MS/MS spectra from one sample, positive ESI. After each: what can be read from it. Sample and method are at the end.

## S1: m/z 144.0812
(89.039 4) [C7H5+]
(90.047 6)
(91.054 27) [C7H7+]
(92.058 2)
(103.054 4) [C8H7+]
(105.046 4)
(115.054 68) [C9H7+]
(116.060 15)
(117.059 50)
(118.064 7)
(126.046 3)
(127.055 9) [C10H7+]
(128.051 9)
(129.055 5)
(134.060 2)
(142.066 15)
(144.081 100) [precursor]
Ion formula C10H10N+; adduct and structure open. Class: Indoles and derivatives. Confidence 1.00. RT 1.3 min.

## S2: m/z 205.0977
(91.055 8) [C7H7+]
(115.054 20) [C9H7+]
(117.059 16) [C8H7N+•]
(118.065 100) [C8H8N+]
(119.069 7)
(130.065 18) [C9H8N+ indolylmethyl (quinolinium)]
(132.081 31) [C9H10N+]
(142.065 24) [C10H8N+]
(143.073 49) [C10H9N+•]
(144.081 46) [C10H10N+]
(145.084 4)
(146.060 95) [C9H8NO+]
(147.064 8)
(155.061 5)
(159.092 17) [C10H11N2+ tryptophan immonium]
(160.077 3)
(170.061 19) [C11H8NO+]
(188.071 15) [C11H10NO2+]
Level 2: Tryptophan | C11H12N2O2 | [M+H]+ | NC(Cc1c[nH]c2ccccc12)C(=O)O. Belongs to Organoheterocyclic compounds > Indoles and derivatives. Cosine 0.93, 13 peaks. RT 1.0 min.

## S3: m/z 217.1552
(70.067 4)
(72.081 100) [C4H10N+]
(73.084 4)
(84.081 8) [C5H10N+]
(86.095 6)
(91.055 4)
(93.073 4)
(103.055 18) [C8H7+]
(107.049 4)
(110.071 10)
(118.086 17) [C5H12NO2+]
(120.082 46)
(121.082 8)
(128.068 4)
(130.066 3)
(136.074 5)
(175.120 6)
C10H21N2O3+; most likely C10H20N2O3 as [M+H]+. No structure assigned. Class: Carboxylic acids and derivatives. Confidence 0.95. RT 1.5 min.

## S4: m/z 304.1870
(70.066 3)
(72.082 49) [C4H10N+]
(84.045 4)
(84.082 7)
(86.097 55) [C5H12N+]
(110.070 7)
(116.070 10) [C5H10NO2+]
(120.082 6)
(129.103 11)
(134.081 56) [C5H12NO3+]
(136.077 8) [C8H10NO+]
(143.118 100) [C7H15N2O+]
(144.065 6)
(144.102 7) [C7H14NO2+]
(144.120 6)
(158.084 4)
(171.113 7) [C8H15N2O2+]
(186.125 13) [C8H16N3O2+]
(189.123 6) [C8H17N2O3+]
(198.115 6)
(199.180 4) [C11H23N2O+]
(203.150 5)
(216.123 8) [C10H18NO4+]
(233.150 4)
(272.149 8)
(302.220 5)
Ion formula C13H26N3O5+; adduct and structure open. This ion alone may not settle the call. Confidence 0.96. RT 1.2 min.

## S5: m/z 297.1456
(70.066 3)
(86.097 10) [C5H12N+]
(91.055 10) [C7H7+]
(110.072 4)
(116.072 3)
(119.049 18) [C8H7O+]
(120.080 4)
(134.081 5) [C5H12NO3+]
(136.076 100) [C8H10NO+]
(137.079 10)
(165.055 5)
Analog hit: H-Tyr-Ile-OH | CCC(C)C(NC(=O)C(N)Cc1ccc(O)cc1)C(=O)O | [M+H]+ | delta +1.9793 | +O -CH2. Formula C14H20N2O5, [M+H]+. The scaffold is a hypothesis. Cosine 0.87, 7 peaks. RT 1.5 min.

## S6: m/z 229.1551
(70.066 59) [C4H8N+]
(71.063 4)
(72.081 18) [C4H10N+]
(72.938 4)
(84.046 14)
(84.081 19) [C5H10N+]
(86.097 43) [C5H12N+]
(95.059 4)
(102.055 5) [C4H8NO2+]
(110.071 13)
(112.087 6)
(114.091 9) [C6H12NO+]
(116.071 100) [C5H10NO2+]
(127.086 6) [C6H11N2O+]
(129.103 17)
(144.104 14)
(152.071 4)
(157.108 5)
(158.085 14)
(167.084 4)
(185.103 4)
(186.125 15)
(203.152 7)
(209.131 4)
(211.120 4)
C11H21N2O3+; most likely C11H20N2O3 as [M+H]+. No structure assigned. Class: Carboxylic acids and derivatives. Confidence 0.97. RT 1.3 min.

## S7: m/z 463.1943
(70.066 7) [C4H8N+]
(115.050 6) [C4H7N2O2+]
(120.082 6)
(130.066 15) [C9H8N+]
(132.081 18) [C9H10N+]
(144.080 14)
(147.044 5) [C9H7O2+]
(156.076 7)
(157.061 13) [C6H9N2O3+]
(159.092 100) [C10H11N2+]
(160.097 10)
(170.060 7) [C11H8NO+]
(174.089 15)
(184.074 5)
(187.090 11)
(202.083 10) [C7H12N3O4+]
(203.101 5)
(215.105 5) [C10H11N6+]
(245.093 50) [C13H13N2O3+]
(246.096 10)
(246.126 14) [C15H18O3+•]
(247.127 6)
(262.120 13) [C13H16N3O3+]
(274.120 9)
(284.107 8)
(329.126 6) [C16H17N4O4+]
(370.150 4) [C18H20N5O4+]
(446.211 5)
C20H27N6O7+; most likely C20H26N6O7 as [M+H]+. No structure assigned. Class: Polypeptides. Confidence 0.96. RT 1.7 min.
Candidates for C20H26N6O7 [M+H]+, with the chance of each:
NC(=O)CC(N)C(=O)NC(CO)C(=O)NC(Cc1c[nH]c2ccccc12)C(=O)NCC(=O)O (in silico), p=0.11
NC(=O)CC(NC(=O)C(N)CO)C(=O)NC(Cc1c[nH]c2ccccc12)C(=O)NCC(=O)O (in silico), p=0.04
other, p=0.85

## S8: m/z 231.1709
(70.066 5) [C4H8N+]
(72.081 100) [C4H10N+]
(73.083 4)
(84.081 18) [C5H10N+]
(86.097 42) [C5H12N+]
(116.070 11) [C5H10NO2+]
(120.081 4)
(129.102 10)
(132.083 4)
(132.102 15) [C6H14NO2+]
(144.064 6)
C11H23N2O3+; most likely C11H22N2O3 as [M+H]+. No structure assigned. Class: Carboxylic acids and derivatives. Confidence 0.94. RT 1.0 min.

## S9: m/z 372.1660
(70.065 18) [C4H8N+]
(86.098 23) [C5H12N+]
(107.050 19) [C7H7O+]
(119.050 22) [C8H7O+]
(121.065 27) [C8H9O+]
(123.043 21) [C7H7O2+]
(136.076 65) [C8H10NO+]
(138.056 14) [C7H8NO2+]
(141.101 26)
(147.044 44) [C9H7O2+]
(148.076 29) [C9H10NO+]
(151.076 87) [C9H11O2+]
(158.118 40) [C8H16NO2+]
(169.097 22)
(173.129 47)
(175.144 30)
(183.149 34)
(192.066 18) [C10H10NO3+]
(193.086 56) [C11H13O3+]
(210.113 39) [C11H16NO3+]
(218.083 15)
(262.108 25) [C14H16NO4+]
(280.119 84) [C14H18NO5+]
(281.123 18)
(300.194 14)
(336.145 100) [C17H22NO6+]
(337.147 23)
(354.156 63) [C17H24NO7+]
C17H26NO8+; most likely C17H25NO8 as [M+H]+. No structure assigned. Class: Carboxylic acids and derivatives. Confidence 0.99. RT 1.5 min.

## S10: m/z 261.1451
(72.081 100) [C4H10N+]
(74.025 3)
(84.044 5) [C4H6NO+]
(84.082 7) [C5H10N+]
(86.096 24) [C5H12N+]
(88.039 27) [C3H6NO2+]
(91.055 4)
(102.055 43) [C4H8NO2+]
(110.072 6)
(115.055 4)
(116.071 71) [C5H10NO2+]
(120.081 15)
(129.102 26)
(130.065 13) [C9H8N+]
(132.080 25) [C9H10N+]
(133.031 3)
(136.077 6)
(142.065 7) [C10H8N+]
(144.081 33) [C10H10N+]
(145.028 5)
(145.085 4)
(158.119 4)
(159.092 45) [C10H11N2+]
(160.093 4)
(162.077 70) [C6H12NO4+]
(170.060 13)
(177.054 5)
(245.094 3)
C11H21N2O5+; most likely C11H20N2O5 as [M+H]+. No structure assigned. Class: Carboxylic acids and derivatives. Confidence 0.96. RT 1.2 min.

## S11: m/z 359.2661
(72.082 5) [C4H10N+]
(84.044 3)
(84.081 40) [C5H10N+]
(86.097 57) [C5H12N+]
(87.100 4)
(102.055 4)
(116.070 3)
(127.039 9) [C6H7O3+]
(129.103 26)
(130.088 5)
(134.081 7) [C5H12NO3+]
(145.050 4)
(147.044 9) [C9H7O2+]
(156.101 3)
(157.134 64) [C8H17N2O+]
(158.118 100) [C8H16NO2+]
(159.122 9)
(175.144 56) [C8H19N2O2+]
(176.148 4)
(183.114 7) [C9H15N2O2+]
(185.129 4)
(201.123 11) [C9H17N2O3+]
(288.230 11) [C14H30N3O3+]
(359.265 8) [precursor]
C17H35N4O4+; most likely C17H34N4O4 as [M+H]+. No structure assigned. Class: Polypeptides. Confidence 0.99. RT 1.4 min.

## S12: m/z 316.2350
(70.066 9) [C4H8N+]
(72.082 5) [C4H10N+]
(86.097 33) [C5H12N+]
(112.087 9) [C5H10N3+]
(115.087 4) [C5H11N2O+]
(116.071 6) [C5H10NO2+]
(127.087 4)
(139.033 3)
(142.087 14) [C7H12NO2+]
(144.081 40) [C10H10N+]
(144.102 52) [C7H14NO2+]
(145.106 5)
(156.114 16) [C7H14N3O+]
(158.092 19)
(161.107 3)
(161.130 6) [C7H17N2O2+]
(169.098 8) [C8H13N2O2+]
(183.149 4)
(185.037 9)
(185.104 4)
(186.124 100) [C8H16N3O2+]
(187.109 21)
(196.054 4)
(203.151 22) [C8H19N4O2+]
(253.166 8) [C12H21N4O2+]
(257.187 4)
(299.209 11) [C14H27N4O3+]
(316.235 73) [precursor]
C14H30N5O3+; most likely C14H29N5O3 as [M+H]+. No structure assigned. Class: Carboxylic acids and derivatives. Confidence 0.94. RT 1.3 min.

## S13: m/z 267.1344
(91.054 20) [C7H7+]
(119.049 24) [C8H7O+]
(136.076 100) [C8H10NO+]
(137.079 7)
C13H19N2O4+; most likely C13H18N2O4 as [M+H]+. No structure assigned. Class: Carboxylic acids and derivatives. Confidence 0.98. RT 1.5 min.
Candidates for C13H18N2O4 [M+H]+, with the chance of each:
CCOC(=O)CNC(=O)C(N)Cc1ccc(O)cc1, p=0.17
other, p=0.83

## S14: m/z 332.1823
(72.081 50) [C4H10N+]
(84.045 3)
(86.097 12) [C5H12N+]
(88.040 9) [C3H6NO2+]
(102.055 18) [C4H8NO2+]
(110.071 3)
(116.071 28) [C5H10NO2+]
(134.082 6) [C5H12NO3+]
(143.118 100) [C7H15N2O+]
(144.121 10)
(149.060 5) [C9H9O2+]
(162.076 42) [C6H12NO4+]
(171.113 7) [C8H15N2O2+]
(172.115 8)
(217.137 4)
(261.145 5) [C11H21N2O5+]
C14H26N3O6+; most likely C14H25N3O6 as [M+H]+. No structure assigned. Confidence 0.99. RT 1.8 min.

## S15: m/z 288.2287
(70.066 12) [C4H8N+]
(84.081 64) [C5H10N+]
(85.084 4)
(86.097 31) [C5H12N+]
(110.072 4)
(129.103 19)
(130.087 7) [C6H12NO2+]
(158.118 100) [C8H16NO2+]
(159.121 7)
(173.093 20)
(175.144 37) [C8H19N2O2+]
(176.148 5)
(288.227 3) [precursor]
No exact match. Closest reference: isoleucyl-lysine, CCC(C)C(N)C(=O)NC(CCCCN)C(=O)O ([M+H]+ 260.1969), shifted by +28.0313 (+C2H4). Ion C14H30N3O3+, neutral C14H29N3O3. The scaffold is a hypothesis. RT 1.0 min.

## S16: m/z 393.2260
(72.081 8) [C4H10N+]
(84.082 25)
(86.097 10) [C5H12N+]
(110.070 25)
(114.091 11) [C6H12NO+]
(120.081 38)
(129.103 42)
(136.075 53) [C8H10NO+]
(150.092 48) [C9H12NO+]
(154.087 12) [C8H12NO2+]
(159.087 10)
(164.108 12) [C10H14NO+]
(180.103 21) [C10H14NO2+]
(182.118 18) [C10H16NO2+]
(184.109 32)
(198.113 27) [C10H16NO3+]
(210.111 17)
(212.128 10) [C11H18NO3+]
(216.124 100) [C10H18NO4+]
(217.131 13)
(230.140 31)
(231.171 12) [C11H23N2O3+]
(307.165 10) [C16H23N2O4+]
(309.182 80) [C16H25N2O4+]
(310.187 16)
(339.188 21)
(355.185 8)
(357.202 32) [C17H29N2O6+]
C17H33N2O8+; most likely C17H32N2O8 as [M+H]+. No structure assigned. Class: Carboxylic acids and derivatives. Confidence 0.92. RT 1.6 min.

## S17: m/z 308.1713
(72.081 8) [C4H10N+]
(84.080 8) [C5H10N+]
(85.029 6) [C4H5O2+]
(86.097 6) [C5H12N+]
(97.029 5) [C5H5O2+]
(110.070 5)
(112.040 6) [C5H6NO2+]
(114.092 13) [C6H12NO+]
(126.092 4) [C7H12NO+]
(127.040 10) [C6H7O3+]
(129.102 9)
(130.123 8) [C7H16NO+]
(143.059 8)
(146.118 24) [C7H16NO2+]
(150.091 9) [C9H12NO+]
(154.087 23) [C8H12NO2+]
(156.103 8) [C8H14NO2+]
(158.119 9)
(161.068 13)
(180.103 11) [C10H14NO2+]
(198.113 46) [C10H16NO3+]
(216.124 100) [C10H18NO4+]
(217.127 9)
(224.128 16)
(272.151 70) [C13H22NO5+]
(273.154 10)
(290.161 37) [C13H24NO6+]
(291.165 6)
C13H26NO7+; most likely C13H25NO7 as [M+H]+. No structure assigned. Class: Carboxylic acids and derivatives. Confidence 0.97. RT 1.1 min.

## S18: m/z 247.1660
(72.081 43) [C4H10N+]
(74.061 29) [C3H8NO+]
(84.045 7) [C4H6NO+]
(102.055 15) [C4H8NO2+]
(110.071 3)
(130.086 69) [C6H12NO2+]
(131.089 4)
(148.097 100) [C6H14NO3+]
(149.100 6)
(158.082 7) [C7H12NO3+]
C11H23N2O4+; most likely C11H22N2O4 as [M+H]+. No structure assigned. Class: Carboxylic acids and derivatives. Confidence 0.97. RT 1.3 min.
Candidates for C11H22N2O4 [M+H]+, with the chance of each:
CCOC(=O)C(NC(=O)C(N)C(C)C)C(C)O, p=0.56
other, p=0.44

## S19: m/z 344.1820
(70.065 74) [C4H8N+]
(72.082 13) [C4H10N+]
(84.045 26) [C4H6NO+]
(102.055 16) [C4H8NO2+]
(110.069 7)
(116.071 11) [C5H10NO2+]
(118.086 11) [C5H12NO2+]
(127.087 32) [C6H11N2O+]
(128.070 7) [C6H10NO2+]
(134.081 19) [C5H12NO3+]
(136.076 10) [C8H10NO+]
(141.102 28) [C7H13N2O+]
(142.086 44) [C7H12NO2+]
(144.081 8) [C10H10N+]
(158.082 20) [C7H12NO3+]
(164.070 7) [C9H10NO2+]
(169.097 7) [C8H13N2O2+]
(176.092 46) [C7H14NO4+]
(181.097 100) [C9H13N2O2+]
(182.101 8)
(187.108 78) [C8H15N2O3+]
(199.106 9)
(209.093 27) [C10H13N2O3+]
(215.140 55) [C10H19N2O3+]
(273.145 73) [C12H21N2O5+]
(274.151 6)
(306.118 9)
(342.115 24)
C15H26N3O6+; most likely C15H25N3O6 as [M+H]+. No structure assigned. Confidence 0.97. RT 1.4 min.
Candidates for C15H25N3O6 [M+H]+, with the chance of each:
Glu-Pro-Val, CC(C)C(NC(=O)C1CCCN1C(=O)C(N)CCC(=O)O)C(=O)O, p=0.15
other, p=0.85

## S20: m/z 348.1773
(72.081 13) [C4H10N+]
(88.040 4)
(116.071 5) [C5H10NO2+]
(127.087 19) [C6H11N2O+]
(128.072 3)
(134.082 28) [C5H12NO3+]
(142.087 38) [C7H12NO2+]
(144.081 7) [C10H10N+]
(152.072 3)
(169.098 8) [C8H13N2O2+]
(170.082 6) [C8H12NO3+]
(187.108 100) [C8H15N2O3+]
(188.111 9)
C14H26N3O7+; most likely C14H25N3O7 as [M+H]+. No structure assigned. Class: Polypeptides. Confidence 0.99. RT 1.3 min.

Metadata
Source given for the study: food metagenome
Acquired on: maXis
Preparation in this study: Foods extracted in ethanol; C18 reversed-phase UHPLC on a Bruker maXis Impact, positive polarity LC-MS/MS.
Dose: 1x dilution
Material: food
Method: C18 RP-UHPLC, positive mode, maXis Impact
Extract: ethanol
Study: FOOD Project - Plate 1
